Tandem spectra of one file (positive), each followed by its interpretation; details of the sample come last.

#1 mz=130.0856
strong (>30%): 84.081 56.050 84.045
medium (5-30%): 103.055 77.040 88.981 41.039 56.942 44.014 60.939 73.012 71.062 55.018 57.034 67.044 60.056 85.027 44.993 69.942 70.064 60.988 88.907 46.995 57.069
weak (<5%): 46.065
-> The ion is C6H12NO2+.
Structure candidates for C6H11NO2 [M+H]+, most likely first: Pipecolic acid, O=C(O)C1CCCCN1, p=0.07 | Isonipecotic acid, O=C(O)C1CCNCC1, p=0.03 | other, p=0.90
Assigned peaks: m/z 85.027 C4H5O2+ (loss of C2H7N) | m/z 84.081 C5H10N+ (loss of CH2O2) | m/z 84.045 C4H6NO+ (loss of C2H6O) | m/z 57.069 C4H9+ (loss of C2H3NO2) | m/z 57.034 C3H5O+ (loss of C3H7NO) | m/z 56.050 C3H6N+ (loss of C3H6O2) | m/z 55.018 C3H3O+ (loss of C3H9NO) | m/z 46.065 C2H8N+ (loss of C4H4O2) | m/z 44.014 CH2NO+ (loss of C5H10O) | m/z 41.039 C3H5+ (loss of C3H7NO2)

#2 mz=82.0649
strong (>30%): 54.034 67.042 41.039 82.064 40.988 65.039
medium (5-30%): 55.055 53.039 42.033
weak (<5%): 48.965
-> The ion is C5H8N+.
Assigned peaks: m/z 82.064 C5H8N+ precursor | m/z 65.039 C5H5+ (loss of NH3) | m/z 55.055 C4H7+ (loss of HCN) | m/z 54.034 C3H4N+ (loss of C2H4) | m/z 53.039 C4H5+ (loss of CH3N) | m/z 42.033 C2H4N+ (loss of C3H4) | m/z 41.039 C3H5+ (loss of C2H3N)

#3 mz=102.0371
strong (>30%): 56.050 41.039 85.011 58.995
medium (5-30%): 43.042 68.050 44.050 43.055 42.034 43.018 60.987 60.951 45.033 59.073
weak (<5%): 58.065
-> Likely formula C4H7NS ([M+H]+, ion C4H8NS+).
Assigned peaks: m/z 85.011 C4H5S+ (loss of NH3) | m/z 68.050 C4H6N+ (loss of H2S) | m/z 58.995 C2H3S+ (loss of C2H5N) | m/z 58.065 C3H8N+ (loss of CS) | m/z 56.050 C3H6N+ (loss of CH2S) | m/z 44.050 C2H6N+ (loss of C2H2S) | m/z 43.055 C3H7+ (loss of CHNS) | m/z 42.034 C2H4N+ (loss of C2H4S) | m/z 41.039 C3H5+ (loss of CH3NS)

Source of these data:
Organism or sample type: Homo sapiens
MS platform: 6545 Q-TOF LC/MS
Study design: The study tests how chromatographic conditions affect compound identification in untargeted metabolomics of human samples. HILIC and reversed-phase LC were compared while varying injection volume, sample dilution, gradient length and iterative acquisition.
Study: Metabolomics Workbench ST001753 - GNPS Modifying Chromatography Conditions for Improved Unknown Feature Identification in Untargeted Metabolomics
